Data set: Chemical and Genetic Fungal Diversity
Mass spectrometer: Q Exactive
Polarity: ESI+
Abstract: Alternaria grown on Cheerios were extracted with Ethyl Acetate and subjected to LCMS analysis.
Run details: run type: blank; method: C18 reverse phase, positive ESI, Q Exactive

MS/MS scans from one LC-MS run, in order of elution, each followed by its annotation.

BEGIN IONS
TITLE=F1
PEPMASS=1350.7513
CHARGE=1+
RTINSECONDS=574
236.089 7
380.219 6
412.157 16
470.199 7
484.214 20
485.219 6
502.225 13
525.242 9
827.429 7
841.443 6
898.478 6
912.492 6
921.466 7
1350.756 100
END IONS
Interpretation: No annotation.

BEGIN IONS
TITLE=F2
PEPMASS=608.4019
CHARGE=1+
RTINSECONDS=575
58.065 21 C3H8N+
100.112 17 C6H14N+
114.055 41 C5H8NO2+
157.097 39 C7H13N2O2+
175.108 14 C7H15N2O3+
194.118 100 C11H16NO2+
212.128 14 C11H18NO3+
213.160 13 C11H21N2O2+
271.165 15 C13H23N2O4+
368.255 13 C19H34N3O4+
453.307 82 C23H41N4O5+
465.132 19
481.303 58 C24H41N4O6+
608.402 39 C31H54N5O7+ precursor
END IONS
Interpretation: Likely formula C31H53N5O7 ([M+H]+, ion C31H54N5O7+).
Chance of each structure for C31H53N5O7 [M+H]+: CCC(C)C1NC(=O)C2CCCN2C(=O)C(C(C)CC)OC(=O)CCNC(=O)C(C)N(C)C(=O)C(C(C)CC)N(C)C1=O 0.07; CCC(C)C1N=C(O)C2CCCN2C(=O)C(CC(C)C)OC(=O)CCN=C(O)C(C)N(C)C(=O)C(C(C)CC)N(C)C1=O 0.06; other 0.87

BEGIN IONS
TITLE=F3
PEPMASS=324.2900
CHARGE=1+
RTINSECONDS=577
62.060 100 C2H8NO+
67.054 5 C5H7+
69.070 4 C5H9+
81.070 8 C6H9+
83.086 4 C6H11+
95.086 9 C7H11+
109.101 5 C8H13+
284.295 7
306.280 4 C20H36NO+ (H2O lost)
324.290 27 C20H38NO2+ precursor
END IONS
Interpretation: [M+H]+ of NAE 18:2, C20H37NO2.

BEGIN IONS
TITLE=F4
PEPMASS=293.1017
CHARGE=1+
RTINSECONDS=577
201.091 7 C13H13O2+ (C2H4O4 lost)
213.091 5 C14H13O2+ (CH4O4 lost)
229.086 24 C14H13O3+ (CH2O2 + H2O lost)
231.102 6 C14H15O3+ (CH2O3 lost)
239.070 8 C15H11O3+ (3 H2O lost)
257.081 100 C15H13O4+ (2 H2O lost)
258.084 9
275.092 33 C15H15O5+ (H2O lost)
END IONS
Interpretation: Neutral formula C15H16O6 ([M+H]+); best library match Altenuene, SMILES c12c(O)cc(OC)cc1C1=CC(O)C(O)CC1(C)OC2=O.

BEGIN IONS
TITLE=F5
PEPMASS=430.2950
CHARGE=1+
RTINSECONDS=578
161.132 10 C12H17+
170.118 29 C9H16NO2+
182.118 26 C10H16NO2+
196.097 8 C10H14NO3+
196.133 7 C11H18NO2+
214.107 100 C10H16NO4+
215.111 7
316.227 6 C20H30NO2+
340.227 12 C22H30NO2+ (C4H10O2 lost)
358.237 12 C22H32NO3+ (C4H8O lost)
394.274 17 C26H36NO2+ (2 H2O lost)
412.284 80 C26H38NO3+ (H2O lost)
413.288 17
430.295 12 C26H40NO4+ precursor
END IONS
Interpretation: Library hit: CCC(C)c1c(O)c(C(=O)C2C3C(C)CC(C)CC3C=CC2C2(C)OC2C)c(O)n1C; C26H39NO4; [M+H]+.

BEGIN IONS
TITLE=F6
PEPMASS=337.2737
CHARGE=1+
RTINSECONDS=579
55.055 19 C4H7+
57.034 17 C3H5O+
67.054 40 C5H7+
69.070 33 C5H9+
81.070 51 C6H9+
83.086 25 C6H11+
93.070 15 C7H9+
95.086 43 C7H11+
97.101 15 C7H13+
107.086 10 C8H11+
109.101 18 C8H13+
123.117 13 C9H15+
231.955 12
337.274 100 C21H37O3+ precursor
END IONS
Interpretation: Composition C21H37O3+; not identified further.

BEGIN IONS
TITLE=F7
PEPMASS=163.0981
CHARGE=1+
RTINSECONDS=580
54.034 36 C3H4N+
81.045 44 C4H5N2+ (C4H6N2 lost)
82.053 43
95.060 7 C5H7N2+ (C3H4N2 lost)
105.070 16
121.064 12 C6H7N3+•
122.071 100 C6H8N3+ (C2H3N lost)
122.096 9
123.044 13
123.055 18
123.079 57 C6H9N3+•
136.087 22 C7H10N3+ (HCN lost)
140.082 32
163.098 94 C8H11N4+ precursor
END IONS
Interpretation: Composition C8H11N4+; not identified further.

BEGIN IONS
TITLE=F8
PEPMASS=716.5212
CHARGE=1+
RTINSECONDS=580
57.070 21 C4H9+
67.054 20 C5H7+
71.086 20 C5H11+
81.070 31 C6H9+
83.086 14 C6H11+
85.101 13 C6H13+
95.086 33 C7H11+
109.101 17 C8H13+
282.279 16 C18H36NO+
306.279 100 C20H36NO+
307.283 13
313.274 29 C19H37O3+
575.503 96 C37H67O4+
576.507 26
END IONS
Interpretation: Fragments are those of a phosphatidylethanolamine. Mass fits PE 34:2, C39H74NO8P, as [M+H]+.

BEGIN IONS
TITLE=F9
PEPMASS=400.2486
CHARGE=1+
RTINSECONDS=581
95.086 14 C7H11+
105.070 20 C8H9+
107.086 20 C8H11+
109.101 13 C8H13+
119.086 15 C9H11+
145.101 32 C11H13+
156.102 30 C8H14NO2+
159.117 16 C12H15+
178.086 16 C10H12NO2+
196.097 35 C10H14NO3+
200.092 55 C9H14NO4+
201.164 100 C15H21+
382.275 41
400.246 24 C24H34NO4+ precursor
END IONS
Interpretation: Likely formula C24H33NO4 ([M+H]+, ion C24H34NO4+).
Chance of each structure for C24H33NO4 [M+H]+: CC=CC=CC1C=CC2CC(C)CCC2C1(C)C(=O)C1C(=O)NC(C(C)O)C1=O 0.17; CC=CC=CC1C=CC2CC(C)CCC2C1(C)C(=O)C1=C(O)C(CO)N(C)C1=O (in silico) 0.07; other 0.76

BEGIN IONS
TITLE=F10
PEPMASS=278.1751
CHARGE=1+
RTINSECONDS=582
55.055 1 C4H7+
67.054 1 C5H7+
69.070 1 C5H9+
81.070 1 C6H9+
95.086 1 C7H11+
97.101 3 C7H13+
140.034 16 C6H6NO3+
154.050 6 C7H8NO3+
168.066 2 C8H10NO3+
180.066 1 C9H10NO3+ (C7H14 lost)
182.081 3 C9H12NO3+ (C7H12 lost)
194.081 1 C10H12NO3+ (C6H12 lost)
208.097 4 C11H14NO3+ (C5H10 lost)
278.175 100 C16H24NO3+ precursor
END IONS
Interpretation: Likely formula C16H23NO3 ([M+H]+, ion C16H24NO3+).
Chance of each structure for C16H23NO3 [M+H]+: Cordypyridone B, C=CC1(C)CC(C)CC(C)C1c1c(O)ccn(O)c1=O 0.33; CC1CC(C)C2c3c(ccn(O)c3=O)OC(C)C2(C)C1 0.16; C=CCC1CC(C)CC(C)C1c1c(O)ccn(O)c1=O 0.12; Hypocrellutin A, CC1CC(C)C2c3c(ccn(O)c3=O)OC(C)(C1)C2C 0.10; other 0.29

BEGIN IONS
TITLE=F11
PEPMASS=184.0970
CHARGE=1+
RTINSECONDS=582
97.065 5 C6H9O+ (C3H5NO2 lost)
111.044 6 C6H7O2+ (C3H7NO lost)
117.980 6
123.044 7 C7H7O2+ (C2H7NO lost)
125.060 31 C7H9O2+ (C2H5NO lost)
139.075 38 C8H11O2+ (CH3NO lost)
141.983 13
142.050 7 C6H8NO3+ (C3H6 lost)
142.086 5 C7H12NO2+ (C2H2O lost)
157.086 6 C8H13O3+ (HCN lost)
165.091 5
166.086 16 C9H12NO2+ (H2O lost)
167.070 24 C9H11O3+ (NH3 lost)
184.096 100 C9H14NO3+ precursor
END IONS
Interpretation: Composition C9H14NO3+; not identified further.
Chance of each structure for C9H13NO3 [M+H]+: 3-Aipta, CC(=O)C1=C(O)C(C(C)C)NC1=O 0.10; other 0.90

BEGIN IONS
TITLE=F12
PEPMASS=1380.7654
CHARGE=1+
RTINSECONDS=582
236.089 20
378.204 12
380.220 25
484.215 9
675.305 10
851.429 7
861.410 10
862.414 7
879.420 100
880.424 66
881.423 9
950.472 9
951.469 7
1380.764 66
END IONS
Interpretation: Not annotated.
